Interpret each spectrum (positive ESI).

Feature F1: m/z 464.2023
[60.045, 37]
[70.065, 391] (C4H8N+)
[72.081, 299] (C4H10N+)
[84.045, 111] (C4H6NO+)
[84.081, 178] (C5H10N+)
[86.097, 521] (C5H12N+)
[104.107, 69] (C5H14NO+)
[110.071, 61]
[120.081, 58] (C8H10N+)
[125.096, 170] (C8H13O+)
[129.102, 240]
[136.077, 32]
[146.982, 458] (C2H5NaO4P+)
[189.113, 68] (C9H17O4+)
[203.128, 34]
[225.110, 38]
[253.023, 33]
[259.154, 103] (C13H23O5+)
[281.136, 999] (C13H22NaO5+)
[282.141, 32]
[405.129, 734] (C15H27NaO9P+ loss of C3H9N)
[464.200, 50] (C18H36NNaO9P+ precursor)
Result: Ion C18H36NNaO9P+, likely [M+Na]+ of C18H36NO9P; structure open. Class: Glycerophospholipids. Estimated probability 0.93. RT = 183 s

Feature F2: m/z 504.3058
[57.070, 80] (C4H9+)
[71.086, 77] (C5H11+)
[75.943, 56]
[110.081, 56]
[120.966, 281]
[142.996, 50]
[155.844, 59]
[195.004, 110]
[274.724, 53]
[341.304, 408]
[443.257, 78]
[461.265, 999] (C21H43NaO7P+ loss of C2H5N)
[504.310, 128] (C23H48NNaO7P+ precursor)
Result: Ion formula probably C23H48NNaO7P+. Another ion of the same compound would help confirm this. Estimated probability 0.53. RT = 401 s

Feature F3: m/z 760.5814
[70.065, 176] (C4H8N+)
[72.081, 42] (C4H10N+)
[84.045, 39]
[84.081, 44] (C5H10N+)
[86.097, 250] (C5H12N+)
[102.055, 31]
[110.072, 34]
[120.081, 47] (C8H10N+)
[129.102, 105]
[136.076, 31]
[184.074, 999] (C5H15NO4P+)
[391.883, 28]
Result: The ion is C42H83NO8P+. Class: Glycerophospholipids. Estimated probability 0.99. RT = 419 s

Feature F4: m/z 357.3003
[55.935, 426]
[57.070, 318] (C4H9+)
[67.055, 382] (C5H7+)
[69.070, 567] (C5H9+)
[71.086, 279] (C5H11+)
[81.070, 617] (C6H9+)
[83.086, 633] (C6H11+)
[90.948, 282]
[93.070, 265] (C7H9+)
[95.086, 823] (C7H11+)
[97.101, 504] (C7H13+)
[107.086, 410] (C8H11+)
[109.101, 509] (C8H13+)
[121.101, 999] (C9H13+)
[123.117, 276] (C9H15+)
[135.117, 729] (C10H15+)
[149.133, 337] (C11H17+)
[183.982, 392]
[239.037, 276]
[247.242, 841] (C18H31+)
[265.253, 701] (C18H33O+ loss of C3H8O3)
[339.290, 440] (C21H39O3+ loss of H2O)
Result: [M+H]+ of MG 18:1, C21H40O4. Estimated probability 0.94. RT = 462 s

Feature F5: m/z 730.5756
[55.055, 34]
[57.034, 24]
[57.071, 30]
[67.055, 103] (C5H7+)
[69.070, 170] (C5H9+)
[81.070, 138] (C6H9+)
[83.086, 168] (C6H11+)
[93.070, 43] (C7H9+)
[95.086, 138] (C7H11+)
[97.101, 131] (C7H13+)
[107.086, 45] (C8H11+)
[109.102, 45] (C8H13+)
[111.117, 30]
[121.101, 149] (C9H13+)
[135.117, 98] (C10H15+)
[149.133, 26]
[184.074, 24]
[247.244, 25]
[294.316, 146] (C20H40N+)
[339.290, 999] (C21H39O3+)
[340.294, 91]
[392.293, 229] (C20H43NO4P+)
Result: The ion is C41H81NO7P+. Class: Glycerophospholipids. Estimated probability 1.00. RT = 528 s

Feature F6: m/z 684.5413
[162.147, 62]
[189.176, 60]
[238.254, 95] (C16H32N+)
[249.193, 56]
[250.253, 999] (C17H32N+)
[250.942, 54]
[264.269, 319] (C18H34N+)
[372.432, 65]
[504.477, 131] (C33H62NO2+)
Result: Level 3: HexCer 33:2;O2 | C39H73NO8 | [M+H]+. RT = 547 s

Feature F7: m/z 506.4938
[56.050, 28]
[82.065, 53] (C5H8N+)
[238.253, 52] (C16H32N+)
[250.253, 999] (C17H32N+)
[264.269, 128] (C18H34N+)
[268.263, 120] (C17H34NO+)
Result: Ion C33H64NO2+, likely [M+H-H2O]+ of C33H65NO3; structure open. Class: Sphingolipids. Estimated probability 0.99. RT = 597 s

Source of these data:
Organism or sample type: Mus musculus
MS platform: Q Exactive
Study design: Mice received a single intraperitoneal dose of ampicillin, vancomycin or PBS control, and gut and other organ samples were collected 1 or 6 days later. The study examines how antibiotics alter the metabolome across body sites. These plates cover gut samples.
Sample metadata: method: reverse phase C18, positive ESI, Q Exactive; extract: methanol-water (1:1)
Project: ABX 3D Mouse Plates 1-16
